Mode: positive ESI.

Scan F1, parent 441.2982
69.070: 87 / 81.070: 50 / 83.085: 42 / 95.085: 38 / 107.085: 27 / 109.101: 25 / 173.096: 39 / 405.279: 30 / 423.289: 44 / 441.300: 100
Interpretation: The ion is C28H41O4+. Estimated probability 0.99. Elutes at 6.6 min.
Peak assignments: 69.070 C5H9+; 81.070 C6H9+; 83.085 C6H11+; 95.085 C7H11+; 107.085 C8H11+; 109.101 C8H13+; 173.096 C12H13O+; 405.279 C28H37O2+ (loss of 2 H2O); 423.289 C28H39O3+ (loss of H2O); 441.300 C28H41O4+ (precursor)

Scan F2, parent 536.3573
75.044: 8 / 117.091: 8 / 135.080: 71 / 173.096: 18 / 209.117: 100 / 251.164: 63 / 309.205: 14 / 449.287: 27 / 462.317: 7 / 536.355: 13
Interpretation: Ion C30H50NO7+, likely [M+NH4]+ of C30H46O7; structure open. Class: Benzene and substituted derivatives. Estimated probability 0.96. Elutes at 6.8 min.
Peak assignments: 75.044 C3H7O2+; 117.091 C6H13O2+; 135.080 C9H11O+; 173.096 C12H13O+; 209.117 C12H17O3+; 251.164 C15H23O3+; 309.205 C18H29O4+; 536.355 C30H50NO7+ (precursor)

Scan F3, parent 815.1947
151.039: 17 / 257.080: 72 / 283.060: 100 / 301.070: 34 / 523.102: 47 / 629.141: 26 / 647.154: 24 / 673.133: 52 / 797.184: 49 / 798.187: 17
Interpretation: No confident match or formula. Elutes at 6.7 min.

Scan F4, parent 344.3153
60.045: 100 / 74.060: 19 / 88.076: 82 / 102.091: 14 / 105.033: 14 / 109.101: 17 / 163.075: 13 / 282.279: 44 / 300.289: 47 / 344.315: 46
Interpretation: The ion is C20H42NO3+. Estimated probability 0.98. Elutes at 6.7 min.
Peak assignments: 60.045 C2H6NO+; 74.060 C3H8NO+; 88.076 C4H10NO+; 102.091 C5H12NO+; 109.101 C8H13+; 282.279 C18H36NO+ (loss of C2H6O2); 300.289 C18H38NO2+ (loss of C2H4O); 344.315 C20H42NO3+ (precursor)
Chance of each structure for C20H41NO3 [M+H]+: 4-(hydroxymethyl)-2-methyl-6-tetradecyl-1,3-oxazinan-5-ol, CCCCCCCCCCCCCCC1OC(C)NC(CO)C1O (39%); something else (61%)

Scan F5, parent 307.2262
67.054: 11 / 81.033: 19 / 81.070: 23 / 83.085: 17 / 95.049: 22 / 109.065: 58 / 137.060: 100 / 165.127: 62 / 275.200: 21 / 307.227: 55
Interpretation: The ion is C19H31O3+. Estimated probability 1.00. Elutes at 6.6 min.
Peak assignments: 67.054 C5H7+; 81.033 C5H5O+; 81.070 C6H9+; 83.085 C6H11+; 95.049 C6H7O+; 109.065 C7H9O+ (loss of C12H22O2); 137.060 C8H9O2+ (loss of C11H22O); 165.127 C11H17O+ (loss of C8H14O2); 275.200 C18H27O2+ (loss of CH4O); 307.227 C19H31O3+ (precursor)

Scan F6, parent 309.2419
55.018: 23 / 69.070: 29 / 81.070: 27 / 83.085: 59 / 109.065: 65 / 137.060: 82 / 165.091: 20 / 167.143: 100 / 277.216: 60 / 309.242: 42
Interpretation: The ion is C19H33O3+. Estimated probability 0.94. Elutes at 6.8 min.
Peak assignments: 55.018 C3H3O+; 69.070 C5H9+; 81.070 C6H9+; 83.085 C6H11+; 109.065 C7H9O+; 137.060 C8H9O2+ (loss of C11H24O); 165.091 C10H13O2+ (loss of C9H20O); 167.143 C11H19O+ (loss of C8H14O2); 277.216 C18H29O2+ (loss of CH4O); 309.242 C19H33O3+ (precursor)

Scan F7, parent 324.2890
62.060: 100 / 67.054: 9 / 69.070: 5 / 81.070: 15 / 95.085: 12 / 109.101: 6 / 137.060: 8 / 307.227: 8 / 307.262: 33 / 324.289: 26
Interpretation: [M+H]+ of NAE 18:2, C20H37NO2. Estimated probability 0.96. Elutes at 6.6 min.
Peak assignments: 62.060 C2H8NO+; 67.054 C5H7+; 69.070 C5H9+; 81.070 C6H9+; 95.085 C7H11+; 109.101 C8H13+; 137.060 C8H9O2+ (loss of C12H29N); 307.262 C20H35O2+ (loss of NH3); 324.289 C20H38NO2+ (precursor)

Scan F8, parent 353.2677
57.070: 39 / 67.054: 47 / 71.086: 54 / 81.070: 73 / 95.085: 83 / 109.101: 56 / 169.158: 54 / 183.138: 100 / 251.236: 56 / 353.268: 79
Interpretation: The ion is C21H37O4+. Estimated probability 1.00. Elutes at 6.6 min.
Peak assignments: 57.070 C4H9+; 67.054 C5H7+; 71.086 C5H11+; 81.070 C6H9+; 95.085 C7H11+; 109.101 C8H13+; 169.158 C11H21O+ (loss of C10H16O3); 183.138 C11H19O2+ (loss of C10H18O2); 251.236 C17H31O+ (loss of C4H6O3); 353.268 C21H37O4+ (precursor)

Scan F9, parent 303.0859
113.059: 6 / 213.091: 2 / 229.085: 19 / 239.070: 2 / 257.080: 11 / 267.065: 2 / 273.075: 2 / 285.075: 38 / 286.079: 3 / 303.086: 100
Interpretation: The ion is C16H15O6+. Estimated probability 1.00. Elutes at 6.7 min.
Peak assignments: 113.059 C6H9O2+ (loss of C10H6O4); 213.091 C14H13O2+ (loss of C2H2O4); 229.085 C14H13O3+ (loss of C2H2O3); 239.070 C15H11O3+ (loss of CH2O2 + H2O); 257.080 C15H13O4+ (loss of CH2O2); 267.065 C16H11O4+ (loss of 2 H2O); 273.075 C15H13O5+ (loss of CH2O); 285.075 C16H13O5+ (loss of H2O); 303.086 C16H15O6+ (precursor)

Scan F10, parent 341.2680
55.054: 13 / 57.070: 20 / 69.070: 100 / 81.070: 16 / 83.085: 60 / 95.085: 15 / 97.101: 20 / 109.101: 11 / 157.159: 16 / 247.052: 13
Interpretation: The ion is C20H37O4+. Estimated probability 0.99. Elutes at 6.8 min.
Peak assignments: 55.054 C4H7+; 57.070 C4H9+; 69.070 C5H9+; 81.070 C6H9+; 83.085 C6H11+; 95.085 C7H11+; 97.101 C7H13+; 109.101 C8H13+; 157.159 C10H21O+ (loss of C10H16O3)

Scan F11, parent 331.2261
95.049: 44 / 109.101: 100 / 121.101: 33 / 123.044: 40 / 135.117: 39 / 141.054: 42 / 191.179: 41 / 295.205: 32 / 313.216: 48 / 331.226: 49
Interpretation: Ion C21H31O3+, likely [M+H]+ of C21H30O3; structure open. Estimated probability 0.89. Elutes at 6.8 min.
Peak assignments: 95.049 C6H7O+; 109.101 C8H13+; 123.044 C7H7O2+; 135.117 C10H15+ (loss of C11H16O3); 141.054 C7H9O3+ (loss of C14H22); 191.179 C14H23+ (loss of C7H8O3); 295.205 C21H27O+ (loss of 2 H2O); 313.216 C21H29O2+ (loss of H2O); 331.226 C21H31O3+ (precursor)

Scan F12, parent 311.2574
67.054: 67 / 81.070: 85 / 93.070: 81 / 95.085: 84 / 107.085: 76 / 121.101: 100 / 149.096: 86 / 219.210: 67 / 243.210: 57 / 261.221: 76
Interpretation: The ion is C19H35O3+. Estimated probability 1.00. Elutes at 6.6 min.
Peak assignments: 67.054 C5H7+; 81.070 C6H9+; 93.070 C7H9+; 95.085 C7H11+; 107.085 C8H11+; 149.096 C10H13O+ (loss of C9H22O2); 219.210 C16H27+ (loss of C3H8O3); 243.210 C18H27+ (loss of CH8O3); 261.221 C18H29O+ (loss of CH6O2)

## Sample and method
Source: Alternaria
Mass spectrometer: Q Exactive
Study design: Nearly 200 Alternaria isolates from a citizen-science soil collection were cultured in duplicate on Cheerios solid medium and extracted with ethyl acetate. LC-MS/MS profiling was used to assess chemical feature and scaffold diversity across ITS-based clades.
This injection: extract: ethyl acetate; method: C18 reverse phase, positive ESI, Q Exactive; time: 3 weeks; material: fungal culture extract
Data set: Chemical and Genetic Fungal Diversity
Repository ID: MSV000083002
